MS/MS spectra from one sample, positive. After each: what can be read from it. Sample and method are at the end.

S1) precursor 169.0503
x 169.050, y 40, id C8H9O4+ precursor; x 151.087, y 16; x 151.074, y 12; x 137.023, y 24, id C7H5O3+ loss of CH4O; x 133.076, y 11; x 127.039, y 10, id C6H7O3+ loss of C2H2O; x 123.044, y 9, id C7H7O2+ loss of CH2O2; x 109.065, y 14; x 109.028, y 100, id C6H5O2+ loss of C2H4O2; x 97.065, y 7, id C6H9O+ loss of C2O3; x 81.070, y 13, id C6H9+ loss of C2O4; x 81.034, y 46, id C5H5O+ loss of C3H4O3; x 60.045, y 8; x 53.039, y 11, id C4H5+.
Interpretation: Composition C8H9O4+; not identified further. (p = 1.00). tR 36 s.

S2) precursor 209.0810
x 209.080, y 3, id C11H13O4+ precursor; x 192.074, y 6; x 191.070, y 100, id C11H11O3+ loss of H2O; x 176.047, y 16, id C10H8O3+•; x 173.060, y 6, id C11H9O2+ loss of 2 H2O; x 163.075, y 20, id C10H11O2+ loss of CH2O2; x 147.080, y 10, id C10H11O+ loss of CH2O3; x 145.065, y 5, id C10H9O+ loss of CH2O2 + H2O; x 135.080, y 3; x 121.065, y 27, id C8H9O+ loss of C3H4O3; x 91.054, y 6, id C7H7+.
Interpretation: Ion C11H13O4+, likely [M+H]+ of C11H12O4; structure open. (p = 0.99). tR 55 s.

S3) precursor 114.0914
x 114.091, y 100, id C6H12NO+ precursor; x 97.065, y 6, id C6H9O+ loss of NH3; x 95.049, y 14; x 90.948, y 6; x 85.065, y 8, id C5H9O+ loss of CH3N; x 72.937, y 9; x 72.053, y 13; x 72.044, y 6, id C3H6NO+ loss of C3H6; x 71.049, y 90, id C4H7O+ loss of C2H5N; x 70.029, y 7, id C3H4NO+ loss of C3H8; x 69.070, y 16, id C5H9+ loss of CH3NO; x 69.034, y 16, id C4H5O+ loss of C2H7N; x 67.054, y 30, id C5H7+ loss of CH5NO; x 55.018, y 10, id C3H3O+ loss of C3H9N.
Interpretation: Composition C6H12NO+; not identified further. (p = 1.00). tR 24 s.

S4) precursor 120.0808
x 120.081, y 100, id C8H10N+ precursor; x 110.061, y 1; x 104.057, y 1; x 103.054, y 21, id C8H7+ loss of NH3; x 95.049, y 2; x 93.070, y 16, id C7H9+ loss of HCN; x 93.034, y 1; x 92.050, y 34, id C6H6N+ loss of C2H4; x 91.054, y 9, id C7H7+ loss of CH3N; x 79.054, y 3, id C6H7+ loss of C2H3N; x 67.054, y 1; x 65.039, y 8, id C5H5+ loss of C3H5N; x 55.055, y 1; x 53.039, y 1.
Interpretation: Composition C8H10N+; not identified further. (p = 1.00). tR 28 s.

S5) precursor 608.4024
x 608.401, y 34, id C31H54N5O7+ precursor; x 552.331, y 9; x 496.268, y 28; x 495.264, y 10; x 481.302, y 61, id C24H41N4O6+; x 454.311, y 9; x 453.307, y 100, id C23H41N4O5+; x 453.248, y 9; x 368.253, y 9; x 213.159, y 10, id C11H21N2O2+; x 194.118, y 59, id C11H16NO2+; x 157.097, y 27, id C7H13N2O2+; x 114.055, y 48, id C5H8NO2+; x 58.065, y 10, id C3H8N+.
Interpretation: Ion C31H54N5O7+, likely [M+H]+ of C31H53N5O7; structure open. Class: Peptidomimetics. (p = 0.96). tR 13 s.
Ranked candidates for C31H53N5O7 [M+H]+: CCC(C)C1NC(=O)C2CCCN2C(=O)C(C(C)CC)OC(=O)CCNC(=O)C(C)N(C)C(=O)C(C(C)CC)N(C)C1=O, p=0.07; CCC(C)C1N=C(O)C2CCCN2C(=O)C(CC(C)C)OC(=O)CCN=C(O)C(C)N(C)C(=O)C(C(C)CC)N(C)C1=O, p=0.06; not listed, p=0.87

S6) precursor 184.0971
x 184.097, y 100, id C9H14NO3+ precursor; x 167.070, y 24, id C9H11O3+ loss of NH3; x 166.085, y 10, id C9H12NO2+ loss of H2O; x 165.091, y 8; x 147.081, y 6; x 139.075, y 40, id C8H11O2+ loss of CH3NO; x 125.060, y 31, id C7H9O2+ loss of C2H5NO; x 123.044, y 9, id C7H7O2+ loss of C2H7NO; x 121.065, y 5, id C8H9O+ loss of CH5NO2; x 119.086, y 7; x 97.065, y 6, id C6H9O+ loss of C3H5NO2; x 95.049, y 14, id C6H7O+ loss of C3H7NO2; x 93.070, y 7, id C7H9+ loss of C2H5NO3; x 79.054, y 9, id C6H7+.
Interpretation: Ion C9H14NO3+, likely [M+H]+ of C9H13NO3; structure open. (p = 0.91). tR 47 s.
Ranked candidates for C9H13NO3 [M+H]+: 3-Aipta, CC(=O)C1=C(O)C(C(C)C)NC1=O, p=0.20; not listed, p=0.80

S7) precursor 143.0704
x 143.070, y 32, id C7H11O3+ precursor; x 125.060, y 51, id C7H9O2+ loss of H2O; x 125.024, y 12; x 113.060, y 15, id C6H9O2+ loss of CH2O; x 111.044, y 11, id C6H7O2+ loss of CH4O; x 97.065, y 100, id C6H9O+ loss of CH2O2; x 97.029, y 17, id C5H5O2+ loss of C2H6O; x 83.049, y 17, id C5H7O+ loss of C2H4O2; x 83.013, y 20, id C4H3O2+ loss of C3H8O; x 81.070, y 28, id C6H9+ loss of CH2O3; x 79.054, y 51, id C6H7+ loss of CH2O2 + H2O; x 71.049, y 17, id C4H7O+ loss of C3H4O2; x 69.070, y 17, id C5H9+ loss of C2H2O3; x 69.034, y 12, id C4H5O+ loss of C3H6O2.
Interpretation: Ion C7H11O3+, likely [M+H]+ of C7H10O3; structure open. (p = 0.84). tR 34 s.

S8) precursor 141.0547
x 141.055, y 100, id C7H9O3+ precursor; x 126.031, y 11, id C6H6O3+•; x 123.044, y 20, id C7H7O2+ loss of H2O; x 113.964, y 12; x 113.060, y 26, id C6H9O2+ loss of CO; x 111.044, y 14, id C6H7O2+ loss of CH2O; x 109.029, y 18, id C6H5O2+ loss of CH4O; x 97.028, y 11, id C5H5O2+ loss of C2H4O; x 95.086, y 16; x 95.049, y 21, id C6H7O+ loss of CH2O2; x 83.049, y 15, id C5H7O+ loss of C2H2O2; x 81.034, y 14, id C5H5O+ loss of C2H4O2; x 71.049, y 15, id C4H7O+ loss of C3H2O2; x 67.054, y 25, id C5H7+ loss of C2H2O3.
Interpretation: Composition C7H9O3+; not identified further. (p = 1.00). tR 55 s.

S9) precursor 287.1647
x 287.164, y 63, id C18H23O3+ precursor; x 233.118, y 15, id C14H17O3+ loss of C4H6; x 232.109, y 13, id C14H16O3+•; x 231.102, y 11, id C14H15O3+ loss of C4H8; x 205.086, y 7, id C12H13O3+ loss of C6H10; x 172.016, y 7; x 165.055, y 85, id C9H9O3+; x 139.039, y 14, id C7H7O3+; x 133.101, y 11, id C10H13+; x 113.060, y 100, id C6H9O2+; x 109.101, y 7, id C8H13+; x 93.070, y 10, id C7H9+; x 81.070, y 8, id C6H9+; x 69.034, y 8, id C4H5O+.
Interpretation: Composition C18H23O3+; not identified further. (p = 0.99). tR 49 s.

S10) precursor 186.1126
x 186.113, y 100, id C9H16NO3+ precursor; x 167.998, y 29; x 150.091, y 15, id C9H12NO+ loss of 2 H2O; x 126.091, y 17, id C7H12NO+ loss of C2H4O2; x 109.065, y 35, id C7H9O+ loss of C2H7NO2; x 109.029, y 32, id C6H5O2+ loss of C3H11NO; x 108.081, y 13, id C7H10N+ loss of C2H6O3; x 102.091, y 31, id C5H12NO+ loss of C4H4O2; x 102.055, y 28, id C4H8NO2+ loss of C5H8O; x 85.028, y 16, id C4H5O2+; x 81.070, y 48, id C6H9+; x 81.034, y 21, id C5H5O+; x 60.045, y 25, id C2H6NO+; x 57.070, y 33, id C4H9+.
Interpretation: Composition C9H16NO3+; not identified further. (p = 0.95). tR 46 s.

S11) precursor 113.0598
x 113.060, y 67, id C6H9O2+ precursor; x 96.008, y 5; x 95.049, y 26, id C6H7O+ loss of H2O; x 85.065, y 13, id C5H9O+ loss of CO; x 83.049, y 5, id C5H7O+ loss of CH2O; x 72.937, y 5; x 71.049, y 100, id C4H7O+ loss of C2H2O; x 70.029, y 9; x 69.034, y 24, id C4H5O+ loss of C2H4O; x 68.050, y 12; x 67.054, y 44, id C5H7+ loss of CH2O2; x 57.070, y 5, id C4H9+ loss of C2O2; x 57.034, y 5, id C3H5O+ loss of C3H4O; x 55.018, y 6, id C3H3O+ loss of C3H6O.
Interpretation: Composition C6H9O2+; not identified further. (p = 1.00). tR 27 s.

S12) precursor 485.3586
x 485.359, y 100, id C26H49N2O6+ precursor; x 385.269, y 9, id C20H37N2O5+; x 365.105, y 25; x 304.035, y 4; x 303.033, y 24; x 302.196, y 9, id C15H28NO5+; x 202.108, y 4, id C9H16NO4+; x 185.173, y 6; x 184.170, y 81, id C11H22NO+; x 142.948, y 20; x 128.107, y 5, id C7H14NO+; x 123.117, y 5, id C9H15+; x 102.091, y 68, id C5H12NO+; x 84.081, y 8, id C5H10N+.
Interpretation: Ion C26H49N2O6+, likely [M+H]+ of C26H48N2O6; structure open. (p = 0.98). tR 18 s.
Ranked candidates for C26H48N2O6 [M+H]+: CC1(C)CC(OC(=O)CCC(=O)OC2CC(C)(C)N(CCO)C(C)(C)C2)CC(C)(C)N1CCO, p=0.31; CC1(C)CC(O)CC(C)(C)N1CCOC(=O)CCC(=O)OCCN1C(C)(C)CC(O)CC1(C)C (in silico), p=0.05; CCON1C(C)(C)CC(OC(=O)CCC(=O)OC2CC(C)(C)N(OCC)C(C)(C)C2)CC1(C)C, p=0.04; CC(O)N1C(C)(C)CC(OC(=O)CCC(=O)OC2CC(C)(C)N(C(C)O)C(C)(C)C2)CC1(C)C, p=0.03; not listed, p=0.57

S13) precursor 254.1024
x 254.102, y 100, id C12H16NO5+ precursor; x 236.092, y 56, id C12H14NO4+ loss of H2O; x 208.097, y 29, id C11H14NO3+ loss of CH2O2; x 168.958, y 6; x 154.050, y 5, id C7H8NO3+; x 137.024, y 6, id C7H5O3+; x 136.039, y 19, id C7H6NO2+; x 116.071, y 5, id C5H10NO2+; x 109.028, y 5, id C6H5O2+; x 108.044, y 4, id C6H6NO+; x 101.060, y 28, id C5H9O2+; x 83.049, y 6, id C5H7O+; x 81.070, y 5, id C6H9+; x 55.055, y 9, id C4H7+.
Interpretation: Composition C12H16NO5+; not identified further. (p = 1.00). tR 30 s.

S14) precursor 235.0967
x 235.096, y 87, id C13H15O4+ precursor; x 218.090, y 7; x 217.086, y 100, id C13H13O3+ loss of H2O; x 207.065, y 8, id C11H11O4+ loss of C2H4; x 202.086, y 7; x 193.081, y 9; x 191.070, y 36, id C11H11O3+ loss of C2H4O; x 189.091, y 36, id C12H13O2+ loss of CH2O2; x 185.060, y 16, id C12H9O2+ loss of CH6O2; x 175.075, y 34, id C11H11O2+ loss of C2H4O2; x 174.067, y 10; x 161.096, y 18, id C11H13O+ loss of C2H2O3; x 141.055, y 8, id C7H9O3+ loss of C6H6O; x 93.070, y 8, id C7H9+.
Interpretation: Ion C13H15O4+, likely [M+H]+ of C13H14O4; structure open. (p = 0.81). tR 33 s.

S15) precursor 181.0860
x 181.086, y 100, id C10H13O3+ precursor; x 163.087, y 13; x 163.075, y 43, id C10H11O2+ loss of H2O; x 151.073, y 6; x 146.041, y 6; x 137.060, y 6, id C8H9O2+ loss of C2H4O; x 135.091, y 12; x 135.080, y 17, id C9H11O+ loss of CH2O2; x 133.076, y 8; x 121.076, y 6; x 107.086, y 7, id C8H11+ loss of C2H2O3; x 95.049, y 8, id C6H7O+ loss of C4H6O2; x 93.070, y 12, id C7H9+ loss of C3H4O3; x 79.054, y 6, id C6H7+.
Interpretation: Composition C10H13O3+; not identified further. (p = 1.00). tR 51 s.

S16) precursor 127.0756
x 127.074, y 20; x 110.024, y 4; x 109.065, y 34, id C7H9O+ loss of H2O; x 109.029, y 6; x 99.080, y 5, id C6H11O+ loss of CO; x 85.065, y 7, id C5H9O+ loss of C2H2O; x 83.049, y 3; x 82.073, y 5; x 81.070, y 100, id C6H9+ loss of CH2O2; x 81.034, y 10, id C5H5O+ loss of C2H6O; x 79.054, y 17, id C6H7+ loss of CH4O2; x 71.049, y 10, id C4H7O+ loss of C3H4O; x 67.054, y 2; x 57.034, y 25, id C3H5O+ loss of C4H6O.
Interpretation: Composition C7H11O2+; not identified further. (p = 1.00). tR 31 s.

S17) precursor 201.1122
x 201.112, y 85, id C10H17O4+ precursor; x 183.102, y 77, id C10H15O3+ loss of H2O; x 165.091, y 92, id C10H13O2+ loss of 2 H2O; x 147.081, y 49, id C10H11O+ loss of 3 H2O; x 141.055, y 13, id C7H9O3+ loss of C3H8O; x 137.096, y 30, id C9H13O+ loss of CH2O2 + H2O; x 123.044, y 37, id C7H7O2+ loss of C3H10O2; x 121.101, y 69; x 121.065, y 18, id C8H9O+ loss of C2H8O3; x 119.086, y 40, id C9H11+ loss of CH6O4; x 115.039, y 17, id C5H7O3+ loss of C5H10O; x 97.029, y 15, id C5H5O2+; x 93.070, y 57, id C7H9+; x 79.054, y 100, id C6H7+.
Interpretation: Composition C10H17O4+; not identified further. (p = 1.00). tR 47 s.

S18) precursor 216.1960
x 216.196, y 100, id C12H26NO2+ precursor; x 160.133, y 1; x 159.065, y 1; x 152.076, y 1; x 151.073, y 3; x 139.073, y 2; x 123.117, y 2, id C9H15+ loss of C3H11NO2; x 117.110, y 1; x 116.107, y 40, id C6H14NO+; x 102.091, y 1; x 85.065, y 2, id C5H9O+; x 84.081, y 1; x 76.076, y 22, id C3H10NO+; x 57.070, y 1.
Interpretation: Ion C12H26NO2+, likely [M+H]+ of C12H25NO2; structure open. (p = 0.98). tR 17 s.
Ranked candidates for C12H25NO2 [M+H]+: 1-(2-hydroxypropyl)-2,2,6,6-tetramethylpiperidin-4-ol, CC(O)CN1C(C)(C)CC(O)CC1(C)C, p=0.30; 1-(3-hydroxypropyl)-2,2,6,6-tetramethylpiperidin-4-ol, CC1(C)CC(O)CC(C)(C)N1CCCO (in silico), p=0.08; 1-(2-methoxyethyl)-2,2,6,6-tetramethylpiperidin-4-ol, COCCN1C(C)(C)CC(O)CC1(C)C, p=0.04; not listed, p=0.58

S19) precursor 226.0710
x 226.071, y 100, id C10H12NO5+ precursor; x 208.096, y 14; x 208.061, y 39, id C10H10NO4+ loss of H2O; x 184.097, y 19; x 182.082, y 15, id C9H12NO3+ loss of CO2; x 180.102, y 14; x 180.066, y 41, id C9H10NO3+ loss of CH2O2; x 152.071, y 13, id C8H10NO2+ loss of C2H2O3; x 126.055, y 10, id C6H8NO2+; x 123.044, y 14, id C7H7O2+; x 92.050, y 20, id C6H6N+; x 72.081, y 15; x 70.065, y 11, id C4H8N+; x 67.054, y 11, id C5H7+.
Interpretation: Ion C10H12NO5+, likely [M+H]+ of C10H11NO5; structure open. (p = 0.84). tR 22 s.

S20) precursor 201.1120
x 201.112, y 90, id C10H17O4+ precursor; x 183.102, y 75, id C10H15O3+ loss of H2O; x 165.091, y 100, id C10H13O2+ loss of 2 H2O; x 151.073, y 96; x 147.080, y 34, id C10H11O+ loss of 3 H2O; x 141.055, y 18, id C7H9O3+ loss of C3H8O; x 139.073, y 53; x 137.096, y 28, id C9H13O+ loss of CH2O2 + H2O; x 121.101, y 17; x 119.086, y 25, id C9H11+ loss of CH6O4; x 109.101, y 20, id C8H13+ loss of C2H4O4; x 102.091, y 18; x 93.070, y 21, id C7H9+; x 79.054, y 27, id C6H7+.
Interpretation: Composition C10H17O4+; not identified further. (p = 1.00). tR 26 s.

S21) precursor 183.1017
x 183.101, y 97, id C10H15O3+ precursor; x 167.070, y 38, id C9H11O3+ loss of CH4; x 165.091, y 78, id C10H13O2+ loss of H2O; x 155.082, y 68; x 151.073, y 68; x 147.081, y 61, id C10H11O+ loss of 2 H2O; x 139.076, y 71, id C8H11O2+ loss of C2H4O; x 137.096, y 42, id C9H13O+ loss of CH2O2; x 125.060, y 53, id C7H9O2+ loss of C3H6O; x 123.044, y 81, id C7H7O2+ loss of C3H8O; x 119.086, y 69, id C9H11+ loss of CH2O2 + H2O; x 95.049, y 84, id C6H7O+ loss of C4H8O2; x 93.070, y 60, id C7H9+ loss of C3H6O3; x 79.054, y 100, id C6H7+.
Interpretation: Composition C10H15O3+; not identified further. (p = 1.00). tR 37 s.

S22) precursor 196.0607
x 178.086, y 20; x 155.034, y 58, id C7H7O4+ loss of C2H3N; x 154.050, y 8, id C7H8NO3+ loss of C2H2O; x 151.075, y 7; x 150.091, y 6; x 137.060, y 19, id C8H9O2+ loss of CHNO2; x 137.023, y 9, id C7H5O3+ loss of C2H5NO; x 127.039, y 24, id C6H7O3+ loss of C3H3NO; x 110.060, y 6, id C6H8NO+ loss of C3H2O3; x 109.065, y 8, id C7H9O+ loss of C2HNO3; x 109.028, y 89, id C6H5O2+ loss of C3H5NO2; x 81.070, y 8, id C6H9+; x 81.034, y 100, id C5H5O+; x 71.013, y 14, id C3H3O2+.
Interpretation: Composition C9H10NO4+; not identified further. (p = 0.97). tR 46 s.

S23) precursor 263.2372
x 263.237, y 100, id C18H31O+ precursor; x 245.226, y 56, id C18H29+ loss of H2O; x 245.154, y 19; x 151.075, y 25; x 149.133, y 17, id C11H17+; x 147.117, y 37, id C11H15+; x 133.101, y 23, id C10H13+; x 121.101, y 17; x 109.101, y 36, id C8H13+; x 105.070, y 17, id C8H9+; x 97.028, y 17; x 95.086, y 50, id C7H11+; x 81.070, y 50, id C6H9+; x 67.054, y 26, id C5H7+.
Interpretation: Composition C18H31O+; not identified further. (p = 1.00). tR 14 s.

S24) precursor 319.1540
x 319.154, y 100, id C18H23O5+ precursor; x 301.143, y 31, id C18H21O4+ loss of H2O; x 257.154, y 6, id C17H21O2+ loss of CH2O3; x 246.089, y 8, id C14H14O4+•; x 223.096, y 8, id C12H15O4+ loss of C6H8O; x 207.065, y 19, id C11H11O4+; x 197.044, y 6, id C9H9O5+; x 179.107, y 10, id C11H15O2+; x 155.034, y 14, id C7H7O4+; x 153.018, y 21, id C7H5O4+; x 133.101, y 7, id C10H13+; x 107.086, y 11, id C8H11+; x 95.048, y 11; x 79.053, y 8.
Interpretation: Ion C18H23O5+, likely [M+H]+ of C18H22O5; structure open. (p = 0.94). tR 25 s.

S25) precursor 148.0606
x 148.061, y 8, id C5H10NO4+ precursor; x 131.054, y 4; x 130.086, y 5; x 130.050, y 46, id C5H8NO3+ loss of H2O; x 102.055, y 32, id C4H8NO2+ loss of CH2O2; x 85.048, y 5; x 85.028, y 2, id C4H5O2+ loss of CH5NO2; x 84.081, y 7; x 84.044, y 100, id C4H6NO+ loss of CH2O2 + H2O.
Interpretation: C5H9NO4, seen as [M+H]+. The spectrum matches glutamic acid, NC(CCC(=O)O)C(=O)O (MSI level 2). Isomers are not excluded. (Carboxylic acids and derivatives). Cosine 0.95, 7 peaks. tR 17 s.

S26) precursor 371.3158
x 353.156, y 7; x 331.083, y 5; x 243.080, y 5; x 148.069, y 4; x 147.113, y 7; x 147.065, y 100, id C6H11O4+; x 129.055, y 83, id C6H9O3+; x 111.044, y 47, id C6H7O2+; x 101.060, y 49, id C5H9O2+; x 93.070, y 4; x 83.049, y 6; x 71.086, y 26, id C5H11+; x 57.070, y 17, id C4H9+; x 55.055, y 7, id C4H7+.
Interpretation: Formula C22H42O4, ion [M+H]+. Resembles Di(2-ethylhexyl) adipate (CCCCC(CC)COC(=O)CCCCC(=O)OCC(CC)CCCC) but not peak for peak; possibly an isomer. Class: Lipids and lipid-like molecules > Fatty Acyls. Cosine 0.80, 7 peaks. tR 31 s.

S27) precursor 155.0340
x 155.034, y 6, id C7H7O4+ precursor; x 138.027, y 6; x 137.023, y 100, id C7H5O3+ loss of H2O; x 128.042, y 3; x 127.039, y 65, id C6H7O3+ loss of CO; x 110.071, y 6; x 109.028, y 10, id C6H5O2+ loss of CH2O2.
Interpretation: Composition C7H7O4+; not identified further. (p = 1.00). tR 17 s.

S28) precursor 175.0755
x 175.075, y 100, id C11H11O2+ precursor; x 161.055, y 4; x 160.052, y 48, id C10H8O2+•; x 156.048, y 2; x 148.084, y 1; x 147.080, y 19, id C10H11O+ loss of CO; x 147.044, y 1; x 144.057, y 1; x 139.112, y 4; x 121.101, y 5; x 95.086, y 2; x 93.070, y 4, id C7H9+ loss of C4H2O2; x 91.054, y 3, id C7H7+ loss of C4H4O2; x 79.054, y 2.
Interpretation: Composition C11H11O2+; not identified further. (p = 1.00). tR 45 s.

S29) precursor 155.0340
x 155.034, y 13, id C7H7O4+ precursor; x 137.023, y 8, id C7H5O3+ loss of H2O; x 127.039, y 10, id C6H7O3+ loss of CO; x 110.032, y 5; x 109.028, y 100, id C6H5O2+ loss of CH2O2; x 82.037, y 2; x 81.034, y 56, id C5H5O+ loss of C2H2O3; x 71.013, y 6, id C3H3O2+ loss of C4H4O2; x 53.039, y 8, id C4H5+.
Interpretation: Composition C7H7O4+; not identified further. (p = 1.00). tR 48 s.

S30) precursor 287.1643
x 287.165, y 71, id C18H23O3+ precursor; x 245.063, y 17; x 233.117, y 14, id C14H17O3+ loss of C4H6; x 232.109, y 17, id C14H16O3+•; x 231.102, y 12, id C14H15O3+ loss of C4H8; x 165.055, y 100, id C9H9O3+; x 152.057, y 23; x 139.039, y 15, id C7H7O3+; x 137.024, y 19, id C7H5O3+; x 136.062, y 20; x 133.101, y 13, id C10H13+; x 118.086, y 55; x 113.060, y 68, id C6H9O2+; x 93.070, y 19, id C7H9+.
Interpretation: Composition C18H23O3+; not identified further. (p = 0.99). tR 19 s.
Ranked candidates: COc1cc(C2C(C)C=CC3CC=CCC32)oc(=O)c1C as [M+H]+ (in silico), p=0.07; prosolanapyrone II, CC=CC=CCCCCC=Cc1cc(OC)c(CO)c(=O)o1 as [M+H-H2O]+, p=0.05; not listed, p=0.88

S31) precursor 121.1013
x 121.101, y 14; x 105.070, y 100, id C8H9+ loss of CH4; x 103.054, y 3; x 95.049, y 3; x 93.070, y 29, id C7H9+ loss of C2H4; x 91.054, y 6, id C7H7+ loss of C2H6; x 79.054, y 21, id C6H7+ loss of C3H6; x 65.039, y 2; x 55.055, y 2.
Interpretation: Composition C9H13+; not identified further. Class: Benzene and substituted derivatives. (p = 1.00). tR 46 s.

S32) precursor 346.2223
x 346.222, y 100, id C17H32NO6+ precursor; x 285.098, y 6; x 247.137, y 3; x 246.134, y 47, id C11H20NO5+; x 229.002, y 4; x 206.103, y 11, id C8H16NO5+; x 189.076, y 8, id C8H13O5+; x 145.050, y 6, id C6H9O4+; x 123.117, y 13, id C9H15+; x 109.029, y 6, id C6H5O2+; x 102.091, y 54, id C5H12NO+; x 84.081, y 4, id C5H10N+; x 81.070, y 4, id C6H9+; x 62.060, y 3, id C2H8NO+.
Interpretation: Ion C17H32NO6+, likely [M+H]+ of C17H31NO6; structure open. (p = 0.97). tR 39 s.
Ranked candidates for C17H31NO6 [M+H]+: CC1(C)CC(O)CC(C)(C)N1CCOC(=O)CCC(=O)OCCO (in silico), p=0.16; COC(=O)CC(OCCN1C(C)(C)CC(O)CC1(C)C)C(=O)OC, p=0.03; not listed, p=0.81

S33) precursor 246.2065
x 246.206, y 100, id C13H28NO3+ precursor; x 228.066, y 5; x 151.073, y 2; x 146.118, y 13, id C7H16NO2+; x 137.023, y 4; x 127.039, y 2; x 126.055, y 5; x 123.117, y 3, id C9H15+; x 106.086, y 8, id C4H12NO2+; x 102.091, y 29, id C5H12NO+; x 86.096, y 5, id C5H12N+; x 74.060, y 2, id C3H8NO+; x 73.028, y 7, id C3H5O2+; x 62.060, y 7, id C2H8NO+.
Interpretation: Composition C13H28NO3+; not identified further. (p = 0.94). tR 23 s.

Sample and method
Sample origin: Alternaria
MS platform: Q Exactive
Extract: ethyl acetate
Time: 3 weeks
Material: fungal culture extract
Method: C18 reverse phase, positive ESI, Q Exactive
Project: Chemical and Genetic Fungal Diversity
Accession: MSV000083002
